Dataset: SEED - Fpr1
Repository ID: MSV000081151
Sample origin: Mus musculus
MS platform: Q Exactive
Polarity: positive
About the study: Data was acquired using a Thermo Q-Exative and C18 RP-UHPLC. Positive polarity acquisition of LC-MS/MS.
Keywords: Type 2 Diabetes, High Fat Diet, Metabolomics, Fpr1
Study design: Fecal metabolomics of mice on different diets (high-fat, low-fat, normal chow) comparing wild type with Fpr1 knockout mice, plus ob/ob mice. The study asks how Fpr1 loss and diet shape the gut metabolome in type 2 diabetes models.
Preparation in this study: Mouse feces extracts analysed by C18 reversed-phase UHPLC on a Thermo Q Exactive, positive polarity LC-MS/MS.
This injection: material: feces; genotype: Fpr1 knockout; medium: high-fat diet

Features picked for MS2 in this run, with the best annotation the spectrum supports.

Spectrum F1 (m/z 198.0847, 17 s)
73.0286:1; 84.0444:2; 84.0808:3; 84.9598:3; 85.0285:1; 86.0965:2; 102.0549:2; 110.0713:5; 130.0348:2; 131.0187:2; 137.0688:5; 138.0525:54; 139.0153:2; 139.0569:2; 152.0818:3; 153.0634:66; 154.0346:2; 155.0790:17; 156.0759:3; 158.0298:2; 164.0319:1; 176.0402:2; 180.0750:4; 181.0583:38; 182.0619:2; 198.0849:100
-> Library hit: Citrulline; C6H13N3O3; [M+Na]+; NC(=O)NCCCC(N)C(=O)O. A positional isomer or stereoisomer could give the same spectrum. Belongs to Carboxylic acids and derivatives.
Peak formulas, by exact mass: 137.0688 C5H10N2NaO+; 138.0525 C5H9NNaO2+; 153.0634 C5H10N2NaO2+; 155.0790 C5H12N2NaO2+; 180.0750 C6H11N3NaO2+; 181.0583 C6H10N2NaO3+; 198.0849 precursor

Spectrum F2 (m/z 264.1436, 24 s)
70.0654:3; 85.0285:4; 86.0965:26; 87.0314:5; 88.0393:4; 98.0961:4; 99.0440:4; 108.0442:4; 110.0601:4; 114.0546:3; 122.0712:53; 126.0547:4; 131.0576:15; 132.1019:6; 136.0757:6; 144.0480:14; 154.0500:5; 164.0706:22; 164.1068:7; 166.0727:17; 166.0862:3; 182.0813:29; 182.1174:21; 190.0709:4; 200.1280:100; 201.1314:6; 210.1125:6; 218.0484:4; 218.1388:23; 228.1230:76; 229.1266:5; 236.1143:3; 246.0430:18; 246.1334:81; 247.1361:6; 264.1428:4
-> C11H22NO6+; most likely C11H21NO6 as [M+H]+. No structure assigned. Class: Carboxylic acids and derivatives. Confidence 0.96.
Structure candidates for C11H21NO6 [M+H]+, most likely first: CC(C)CC(NCC(=O)C(O)C(O)CO)C(=O)O: 0.19; CC(C)CC(NCC1(O)OCC(O)C1O)C(=O)O (in silico): 0.06; something else: 0.75
Peak formulas, by exact mass: 86.0965 C5H12N+; 132.1019 C6H14NO2+; 136.0757 C8H10NO+; 164.0706 C9H10NO2+; 164.1068 C10H14NO+; 182.0813 C9H12NO3+; 182.1174 C10H16NO2+; 190.0709 C7H12NO5+; 200.1280 C10H18NO3+; 210.1125 C11H16NO3+; 218.1388 C10H20NO4+; 228.1230 C11H18NO4+; 246.1334 C11H20NO5+; 264.1428 precursor

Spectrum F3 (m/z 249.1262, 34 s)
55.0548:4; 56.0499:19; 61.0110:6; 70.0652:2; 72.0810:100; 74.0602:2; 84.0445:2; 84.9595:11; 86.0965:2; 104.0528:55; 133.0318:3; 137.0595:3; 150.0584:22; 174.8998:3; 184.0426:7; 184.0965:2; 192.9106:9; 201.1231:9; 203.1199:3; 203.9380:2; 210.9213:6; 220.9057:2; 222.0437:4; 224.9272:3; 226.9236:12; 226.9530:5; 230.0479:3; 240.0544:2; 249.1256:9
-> C10H21N2O3S+; most likely C10H20N2O3S as [M+H]+. No structure assigned. Class: Carboxylic acids and derivatives. Confidence 0.99.
Peak formulas, by exact mass: 56.0499 C3H6N+; 61.0110 C2H5S+; 72.0810 C4H10N+; 104.0528 C4H10NS+; 150.0584 C5H12NO2S+; 201.1231 C9H17N2O3+; 249.1256 precursor

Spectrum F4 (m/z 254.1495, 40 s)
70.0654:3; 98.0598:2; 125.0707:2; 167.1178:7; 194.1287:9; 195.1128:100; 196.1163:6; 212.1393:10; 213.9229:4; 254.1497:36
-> Ion formula C12H20N3O3+; adduct and structure open. Class: Carboxylic acids and derivatives. Confidence 0.99.
Peak formulas, by exact mass: 167.1178 C9H15N2O+; 194.1287 C10H16N3O+; 195.1128 C10H15N2O2+; 212.1393 C10H18N3O2+; 254.1497 precursor

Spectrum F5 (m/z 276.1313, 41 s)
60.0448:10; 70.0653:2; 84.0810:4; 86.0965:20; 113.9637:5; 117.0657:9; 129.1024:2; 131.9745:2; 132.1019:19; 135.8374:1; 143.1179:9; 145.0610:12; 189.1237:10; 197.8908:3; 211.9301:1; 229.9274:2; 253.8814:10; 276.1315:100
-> C12H19N3NaO3+; most likely C12H19N3O3 as [M+Na]+. No structure assigned. Class: Carboxylic acids and derivatives. Another ion of the same compound would help confirm this. Confidence 0.91.
Peak formulas, by exact mass: 60.0448 C2H6NO+; 70.0653 C4H8N+; 84.0810 C5H10N+; 86.0965 C5H12N+; 117.0657 C4H9N2O2+; 129.1024 C6H13N2O+; 132.1019 C6H14NO2+; 143.1179 C7H15N2O+; 145.0610 C5H9N2O3+; 189.1237 C8H17N2O3+; 276.1315 precursor

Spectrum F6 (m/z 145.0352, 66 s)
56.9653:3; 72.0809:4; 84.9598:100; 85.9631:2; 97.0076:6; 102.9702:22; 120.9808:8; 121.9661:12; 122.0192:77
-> Not annotated.

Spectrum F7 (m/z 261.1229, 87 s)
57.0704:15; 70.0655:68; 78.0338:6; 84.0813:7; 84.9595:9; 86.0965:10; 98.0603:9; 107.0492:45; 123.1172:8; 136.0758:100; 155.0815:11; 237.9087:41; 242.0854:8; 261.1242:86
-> Ion formula C14H17N2O3+; adduct and structure open. Class: Carboxylic acids and derivatives. Confidence 1.00.
Peak formulas, by exact mass: 57.0704 C4H9+; 70.0655 C4H8N+; 78.0338 C5H4N+; 84.0813 C5H10N+; 86.0965 C5H12N+; 98.0603 C5H8NO+; 107.0492 C7H7O+; 136.0758 C8H10NO+; 155.0815 C7H11N2O2+; 261.1242 precursor

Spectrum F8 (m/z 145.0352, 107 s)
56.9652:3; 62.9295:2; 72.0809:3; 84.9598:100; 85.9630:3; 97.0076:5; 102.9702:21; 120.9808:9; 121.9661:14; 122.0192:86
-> No annotation.

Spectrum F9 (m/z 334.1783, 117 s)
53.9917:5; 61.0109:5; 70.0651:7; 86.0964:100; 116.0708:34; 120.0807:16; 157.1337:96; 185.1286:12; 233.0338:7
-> C14H28N3O4S+; most likely C14H27N3O4S as [M+H]+. No structure assigned. Confidence 0.97.
Peak formulas, by exact mass: 61.0109 C2H5S+; 70.0651 C4H8N+; 86.0964 C5H12N+; 116.0708 C5H10NO2+; 120.0807 C8H10N+; 157.1337 C8H17N2O+; 185.1286 C9H17N2O2+

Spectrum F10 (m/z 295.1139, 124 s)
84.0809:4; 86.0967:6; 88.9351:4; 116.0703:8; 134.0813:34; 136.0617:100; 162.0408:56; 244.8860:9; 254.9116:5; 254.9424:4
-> C11H15N6O4+; most likely C11H14N6O4 as [M+H]+. No structure assigned. Confidence 0.99.
Structure candidates for C11H14N6O4 [M+H]+, most likely first: COC(=O)C(NC(=O)Nc1ncnc2nc[nH]c12)C(C)O (in silico): 0.21; something else: 0.79
Peak formulas, by exact mass: 84.0809 C5H10N+; 86.0967 C5H12N+; 116.0703 C5H10NO2+; 134.0813 C5H12NO3+; 136.0617 C5H6N5+; 162.0408 C6H4N5O+

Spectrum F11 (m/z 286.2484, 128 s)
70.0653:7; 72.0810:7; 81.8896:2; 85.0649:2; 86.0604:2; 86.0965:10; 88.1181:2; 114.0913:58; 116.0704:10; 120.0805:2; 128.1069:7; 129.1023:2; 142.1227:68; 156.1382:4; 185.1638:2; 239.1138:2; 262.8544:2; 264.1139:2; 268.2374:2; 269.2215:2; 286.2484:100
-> Ion formula C15H32N3O2+; adduct and structure open. Confidence 0.96.
Peak formulas, by exact mass: 70.0653 C4H8N+; 72.0810 C4H10N+; 86.0965 C5H12N+; 114.0913 C6H12NO+; 116.0704 C5H10NO2+; 128.1069 C7H14NO+; 142.1227 C8H16NO+; 156.1382 C9H18NO+; 286.2484 precursor

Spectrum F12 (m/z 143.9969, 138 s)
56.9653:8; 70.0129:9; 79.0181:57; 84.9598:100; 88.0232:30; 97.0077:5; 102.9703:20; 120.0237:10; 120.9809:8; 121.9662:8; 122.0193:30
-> Unassigned.

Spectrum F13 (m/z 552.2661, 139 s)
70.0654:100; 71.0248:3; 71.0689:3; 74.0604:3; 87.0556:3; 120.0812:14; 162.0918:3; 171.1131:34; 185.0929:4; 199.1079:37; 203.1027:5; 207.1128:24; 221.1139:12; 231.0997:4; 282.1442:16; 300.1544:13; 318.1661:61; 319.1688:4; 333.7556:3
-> C25H38N5O9+; most likely C25H37N5O9 as [M+H]+. No structure assigned. Class: Polypeptides. Confidence 0.98.
Structure candidates for C25H37N5O9 [M+H]+, most likely first: CC(O)C(NC(=O)C(NC(=O)C1CCCN1C(=O)C(Cc1ccccc1)NC(=O)C(N)CO)C(C)O)C(=O)O (in silico): 0.20; something else: 0.80
Peak formulas, by exact mass: 70.0654 C4H8N+; 120.0812 C8H10N+; 171.1131 C8H15N2O2+; 199.1079 C9H15N2O3+; 203.1027 C8H15N2O4+; 207.1128 C11H15N2O2+; 221.1139 C8H17N2O5+; 282.1442 C13H20N3O4+; 300.1544 C13H22N3O5+; 318.1661 C13H24N3O6+

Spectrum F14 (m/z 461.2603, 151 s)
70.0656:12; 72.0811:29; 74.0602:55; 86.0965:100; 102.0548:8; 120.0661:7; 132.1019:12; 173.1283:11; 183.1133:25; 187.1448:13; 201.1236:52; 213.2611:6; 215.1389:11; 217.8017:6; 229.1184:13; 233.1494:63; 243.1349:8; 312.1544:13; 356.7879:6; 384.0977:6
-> C20H37N4O8+; most likely C20H36N4O8 as [M+H]+. No structure assigned. Confidence 0.98.
Structure candidates for C20H36N4O8 [M+H]+, most likely first: CC(C)CC(NC(=O)C(NC(=O)C(NC(=O)C(N)CCC(=O)O)C(C)C)C(C)O)C(=O)O (in silico): 0.08; CCC(C)C(NC(=O)C(NC(=O)C(NC(=O)C(N)CCC(=O)O)C(C)C)C(C)O)C(=O)O (in silico): 0.03; something else: 0.89
Peak formulas, by exact mass: 70.0656 C4H8N+; 72.0811 C4H10N+; 74.0602 C3H8NO+; 86.0965 C5H12N+; 102.0548 C4H8NO2+; 120.0661 C4H10NO3+; 132.1019 C6H14NO2+; 173.1283 C8H17N2O2+; 183.1133 C9H15N2O2+; 187.1448 C9H19N2O2+; 201.1236 C9H17N2O3+; 215.1389 C10H19N2O3+; 229.1184 C10H17N2O4+; 233.1494 C10H21N2O4+; 243.1349 C11H19N2O4+; 312.1544 C14H22N3O5+

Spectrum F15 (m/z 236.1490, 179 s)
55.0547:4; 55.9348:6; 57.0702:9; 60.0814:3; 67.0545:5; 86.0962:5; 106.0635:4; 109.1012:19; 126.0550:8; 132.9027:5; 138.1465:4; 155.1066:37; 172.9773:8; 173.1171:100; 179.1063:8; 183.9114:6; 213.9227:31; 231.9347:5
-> C10H22NO5+; most likely C10H18O5 as [M+NH4]+. No structure assigned. Confidence 0.93.
Structure candidates for C10H18O5 [M+NH4]+, most likely first: 2-Hydroxydecanedioic acid, O=C(O)CCCCCCCC(O)C(=O)O: 0.12; something else: 0.88
Peak formulas, by exact mass: 57.0702 C4H9+; 67.0545 C5H7+; 109.1012 C8H13+; 155.1066 C9H15O2+; 173.1171 C9H17O3+

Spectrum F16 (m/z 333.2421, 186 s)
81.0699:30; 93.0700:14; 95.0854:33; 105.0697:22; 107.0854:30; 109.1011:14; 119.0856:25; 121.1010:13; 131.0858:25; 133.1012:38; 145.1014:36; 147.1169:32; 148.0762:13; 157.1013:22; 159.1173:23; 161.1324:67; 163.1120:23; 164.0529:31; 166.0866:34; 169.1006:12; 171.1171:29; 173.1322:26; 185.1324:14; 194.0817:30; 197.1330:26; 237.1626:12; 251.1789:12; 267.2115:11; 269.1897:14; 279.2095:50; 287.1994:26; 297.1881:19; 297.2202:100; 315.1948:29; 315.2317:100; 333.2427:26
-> Ion formula C21H33O3+; adduct and structure open. Confidence 1.00.
Structure candidates, most likely first: 21-Hydroxypregnenolone, CC12CCC(O)CC1=CCC1C2CCC2(C)C(C(=O)CO)CCC12 as [M+H]+: 0.36; Tetrahydrocorticosterone, CC12CC(O)C3C(CCC4CC(O)CCC43C)C1CCC2C(=O)CO as [M+H-H2O]+: 0.18; CC1(O)OCC23CCC4C(CC=C5CC(O)CCC54C)C2CCC13 as [M+H]+: 0.11; CC12OCC34CCC5C(CCC6CC(O)CCC65C)C3(CCC14)O2 as [M+H]+: 0.06; Alfaxalone, CC(=O)C1CCC2C3CCC4CC(O)CCC4(C)C3C(=O)CC12C as [M+H]+: 0.05; something else: 0.24
Peak formulas, by exact mass: 81.0699 C6H9+; 93.0700 C7H9+; 95.0854 C7H11+; 105.0697 C8H9+; 107.0854 C8H11+; 109.1011 C8H13+; 119.0856 C9H11+; 121.1010 C9H13+; 131.0858 C10H11+; 133.1012 C10H13+; 145.1014 C11H13+; 147.1169 C11H15+; 157.1013 C12H13+; 159.1173 C12H15+; 161.1324 C12H17+; 163.1120 C11H15O+; 169.1006 C13H13+; 171.1171 C13H15+; 173.1322 C13H17+; 185.1324 C14H17+; 237.1626 C18H21+; 251.1789 C19H23+; 267.2115 C20H27+; 269.1897 C19H25O+; 279.2095 C21H27+; 287.1994 C19H27O2+; 297.2202 C21H29O+; 315.2317 C21H31O2+; 333.2427 precursor

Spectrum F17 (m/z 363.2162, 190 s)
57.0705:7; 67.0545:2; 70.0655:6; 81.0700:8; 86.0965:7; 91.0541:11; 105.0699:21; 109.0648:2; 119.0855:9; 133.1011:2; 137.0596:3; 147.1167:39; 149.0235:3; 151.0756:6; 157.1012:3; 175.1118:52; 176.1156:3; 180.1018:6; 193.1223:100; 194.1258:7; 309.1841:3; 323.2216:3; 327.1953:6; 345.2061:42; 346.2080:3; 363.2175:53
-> Ion formula C21H31O5+; adduct and structure open. Confidence 1.00.
Structure candidates for C21H30O5 [M+H]+, most likely first: Poststerone, CC(=O)C1CCC2(O)C3=CC(=O)C4CC(O)C(O)CC4(C)C3CCC12C: 0.12; Chaetopenoid D, CCC(C=CC=CC(=O)OC1C=CC2=CC(O)C(O)CC2(C)C1C)CO: 0.11; something else: 0.77
Peak formulas, by exact mass: 57.0705 C4H9+; 81.0700 C6H9+; 91.0541 C7H7+; 105.0699 C8H9+; 119.0855 C9H11+; 147.1167 C11H15+; 151.0756 C9H11O2+; 175.1118 C12H15O+; 193.1223 C12H17O2+; 327.1953 C21H27O3+; 345.2061 C21H29O4+; 363.2175 precursor

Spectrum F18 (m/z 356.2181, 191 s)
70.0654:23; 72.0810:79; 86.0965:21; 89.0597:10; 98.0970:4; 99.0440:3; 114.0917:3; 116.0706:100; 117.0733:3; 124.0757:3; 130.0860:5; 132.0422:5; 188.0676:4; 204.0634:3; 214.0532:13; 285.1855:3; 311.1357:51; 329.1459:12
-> C17H30N3O5+; most likely C17H29N3O5 as [M+H]+. No structure assigned. Class: Carboxylic acids and derivatives. Confidence 0.95.
Peak formulas, by exact mass: 70.0654 C4H8N+; 72.0810 C4H10N+; 86.0965 C5H12N+; 116.0706 C5H10NO2+; 130.0860 C6H12NO2+
